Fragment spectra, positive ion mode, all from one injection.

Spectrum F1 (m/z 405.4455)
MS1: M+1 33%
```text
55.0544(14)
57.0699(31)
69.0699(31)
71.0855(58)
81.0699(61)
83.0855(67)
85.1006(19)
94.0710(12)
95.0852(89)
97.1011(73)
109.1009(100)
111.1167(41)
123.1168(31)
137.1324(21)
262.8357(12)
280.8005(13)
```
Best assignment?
Best ion formula, uncertain: C29H57+. (p = 0.88). Retention time: 9.4 min. Collision energy 30.

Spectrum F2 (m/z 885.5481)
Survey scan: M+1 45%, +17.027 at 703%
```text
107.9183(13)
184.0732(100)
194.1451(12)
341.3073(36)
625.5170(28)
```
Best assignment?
No confident match or formula. Retention time: 9.4 min. Collision energy 30.

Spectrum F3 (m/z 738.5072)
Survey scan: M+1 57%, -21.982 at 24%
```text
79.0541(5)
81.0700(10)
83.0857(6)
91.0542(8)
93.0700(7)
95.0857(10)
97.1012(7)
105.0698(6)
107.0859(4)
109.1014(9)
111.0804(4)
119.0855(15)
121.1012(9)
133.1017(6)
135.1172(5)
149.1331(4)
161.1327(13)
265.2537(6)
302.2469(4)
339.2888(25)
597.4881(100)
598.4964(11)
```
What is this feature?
[M+H]+ of PE 36:5, C41H72NO8P (rule-based lipid annotation). Sum composition; the individual chains are not resolved. Retention time: 9.4 min. Collision energy 30.

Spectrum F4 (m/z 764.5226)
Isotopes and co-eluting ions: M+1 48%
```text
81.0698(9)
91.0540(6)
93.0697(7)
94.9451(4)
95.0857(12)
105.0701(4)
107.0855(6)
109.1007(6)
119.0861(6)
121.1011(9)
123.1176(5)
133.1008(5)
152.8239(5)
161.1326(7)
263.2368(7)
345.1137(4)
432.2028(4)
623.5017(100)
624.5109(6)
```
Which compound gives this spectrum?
Fragments are those of a phosphatidylethanolamine. Mass fits PE 38:6, C43H74NO8P, as [M+H]+. Retention time: 9.4 min. Collision energy 30.

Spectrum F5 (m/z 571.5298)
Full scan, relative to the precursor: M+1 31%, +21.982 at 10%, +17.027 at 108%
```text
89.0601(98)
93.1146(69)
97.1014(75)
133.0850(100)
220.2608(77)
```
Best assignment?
No confident match or formula. Retention time: 9.4 min. Collision energy 30.

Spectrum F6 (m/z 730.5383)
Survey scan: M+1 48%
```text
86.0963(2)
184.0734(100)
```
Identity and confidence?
Ion formula C40H77NO8P+; adduct and structure open. Likely class: Glycerophospholipids. (p = 1.00). Retention time: 9.4 min. Collision energy 30.

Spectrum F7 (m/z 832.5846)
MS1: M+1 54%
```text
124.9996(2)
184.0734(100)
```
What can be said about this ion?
C48H83NO8P+; most likely C48H82NO8P as [M+H]+. No structure assigned. Likely class: Glycerophospholipids. (p = 0.99). Retention time: 9.4 min. Collision energy 30.

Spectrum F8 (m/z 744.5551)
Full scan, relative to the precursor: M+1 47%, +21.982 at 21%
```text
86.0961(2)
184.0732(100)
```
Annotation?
C41H79NO8P+; most likely C41H78NO8P as [M+H]+. No structure assigned. Likely class: Glycerophospholipids. (p = 1.00). Retention time: 9.4 min. Collision energy 30.

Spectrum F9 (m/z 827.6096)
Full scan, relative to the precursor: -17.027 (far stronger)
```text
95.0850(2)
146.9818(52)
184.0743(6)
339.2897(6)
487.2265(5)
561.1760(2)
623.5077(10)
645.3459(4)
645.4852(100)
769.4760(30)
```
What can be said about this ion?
No confident match or formula. Retention time: 9.5 min. Collision energy 30.

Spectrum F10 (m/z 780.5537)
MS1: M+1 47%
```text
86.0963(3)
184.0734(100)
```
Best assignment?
C44H79NO8P+; most likely C44H78NO8P as [M+H]+. No structure assigned. Likely class: Glycerophospholipids. (p = 1.00). Retention time: 9.5 min. Collision energy 30.

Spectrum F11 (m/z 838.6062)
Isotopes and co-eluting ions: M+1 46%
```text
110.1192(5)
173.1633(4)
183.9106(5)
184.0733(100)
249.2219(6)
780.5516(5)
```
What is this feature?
No confident match or formula. Retention time: 9.4 min. Collision energy 30.

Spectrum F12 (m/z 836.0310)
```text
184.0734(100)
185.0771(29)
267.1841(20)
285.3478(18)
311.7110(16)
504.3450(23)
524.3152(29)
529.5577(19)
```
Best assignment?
No confident match or formula. Retention time: 9.5 min. Collision energy 30.

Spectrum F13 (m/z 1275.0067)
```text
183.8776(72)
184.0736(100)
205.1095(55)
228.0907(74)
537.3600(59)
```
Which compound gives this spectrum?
Not annotated. Retention time: 9.5 min. Collision energy 30.

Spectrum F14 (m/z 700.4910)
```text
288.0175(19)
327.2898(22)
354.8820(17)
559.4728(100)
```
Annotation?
Ion formula C38H71NO8P+; adduct and structure open. Likely class: Glycerophospholipids. (p = 0.96). Retention time: 9.4 min. Collision energy 30.

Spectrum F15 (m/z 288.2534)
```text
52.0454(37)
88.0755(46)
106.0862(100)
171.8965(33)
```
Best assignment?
C16H34NO3+; most likely C16H33NO3 as [M+H]+. No structure assigned. (p = 0.92). Retention time: 9.4 min. Collision energy 30.
Chance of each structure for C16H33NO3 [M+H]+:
32% Lauryl diethanolamide, CCCCCCCCCCCC(=O)N(CCO)CCO
68% none of these

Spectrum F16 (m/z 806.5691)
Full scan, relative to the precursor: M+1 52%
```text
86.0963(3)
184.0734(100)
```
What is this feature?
[M+H]+ of PC 38:6, C46H80NO8P. (p = 0.96). Retention time: 9.4 min. Collision energy 30.

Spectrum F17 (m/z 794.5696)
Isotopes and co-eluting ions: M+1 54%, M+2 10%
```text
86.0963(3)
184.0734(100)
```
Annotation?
C45H81NO8P+; most likely C45H80NO8P as [M+H]+. No structure assigned. Likely class: Glycerophospholipids. (p = 1.00). Retention time: 9.4 min. Collision energy 30.

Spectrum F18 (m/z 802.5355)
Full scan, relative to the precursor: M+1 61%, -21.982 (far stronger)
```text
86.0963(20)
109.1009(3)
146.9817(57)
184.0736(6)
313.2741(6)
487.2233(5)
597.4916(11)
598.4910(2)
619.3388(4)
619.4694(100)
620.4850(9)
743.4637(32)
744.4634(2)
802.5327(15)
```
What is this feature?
C44H78NNaO8P+; most likely C44H78NO8P as [M+Na]+. No structure assigned. Likely class: Glycerophospholipids. (p = 0.97). Retention time: 9.4 min. Collision energy 30.

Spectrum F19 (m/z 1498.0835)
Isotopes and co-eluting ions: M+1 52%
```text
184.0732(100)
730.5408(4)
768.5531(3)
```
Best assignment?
No annotation. Retention time: 9.4 min. Collision energy 30.

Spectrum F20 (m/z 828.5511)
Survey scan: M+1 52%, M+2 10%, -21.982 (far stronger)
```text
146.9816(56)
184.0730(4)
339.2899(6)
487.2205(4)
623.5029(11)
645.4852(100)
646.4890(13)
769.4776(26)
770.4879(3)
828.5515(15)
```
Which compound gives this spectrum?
C46H80NNaO8P+; most likely C46H80NO8P as [M+Na]+. No structure assigned. Likely class: Glycerophospholipids. (p = 0.97). Retention time: 9.4 min. Collision energy 30.

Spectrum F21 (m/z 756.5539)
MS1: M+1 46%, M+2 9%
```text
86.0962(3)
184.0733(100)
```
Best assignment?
C42H79NO8P+; most likely C42H78NO8P as [M+H]+. No structure assigned. Likely class: Glycerophospholipids. (p = 0.98). Retention time: 9.5 min. Collision energy 30.

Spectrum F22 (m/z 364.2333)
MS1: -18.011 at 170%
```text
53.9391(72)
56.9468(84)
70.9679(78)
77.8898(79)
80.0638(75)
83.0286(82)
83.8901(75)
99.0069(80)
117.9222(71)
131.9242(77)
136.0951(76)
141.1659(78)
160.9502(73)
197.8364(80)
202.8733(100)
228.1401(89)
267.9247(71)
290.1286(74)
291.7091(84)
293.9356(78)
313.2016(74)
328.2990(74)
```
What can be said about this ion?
Not annotated. Retention time: 9.5 min. Collision energy 30.

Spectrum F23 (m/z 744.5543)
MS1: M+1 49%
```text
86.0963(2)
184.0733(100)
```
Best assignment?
C41H79NO8P+; most likely C41H78NO8P as [M+H]+. No structure assigned. Likely class: Glycerophospholipids. (p = 1.00). Retention time: 9.4 min. Collision energy 30.

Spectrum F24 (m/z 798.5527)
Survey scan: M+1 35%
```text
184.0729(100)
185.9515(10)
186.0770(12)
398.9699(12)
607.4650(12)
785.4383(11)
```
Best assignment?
No confident match or formula. Retention time: 9.4 min. Collision energy 30.

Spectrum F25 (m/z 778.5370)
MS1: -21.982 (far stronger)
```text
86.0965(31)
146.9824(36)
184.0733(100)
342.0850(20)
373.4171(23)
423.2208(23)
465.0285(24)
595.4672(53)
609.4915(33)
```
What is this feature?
Ion formula C42H78NNaO8P+; adduct and structure open. Likely class: Glycerophospholipids. This ion alone may not settle the call. (p = 0.94). Retention time: 9.4 min. Collision energy 30.

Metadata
Organism or sample type: Caenorhabditis elegans
Mass spectrometer: Thermo Orbitrap ID-X Tribrid
Study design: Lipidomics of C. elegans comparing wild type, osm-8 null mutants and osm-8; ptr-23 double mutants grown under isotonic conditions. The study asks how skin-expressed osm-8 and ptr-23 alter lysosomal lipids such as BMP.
Method: positive mode lipidomics, C18
Material: whole worms (day 1 adults)
Genotype: wild type
Time: day 1 adult
Medium: NGM plates with OP50, 51 mM NaCl
Title: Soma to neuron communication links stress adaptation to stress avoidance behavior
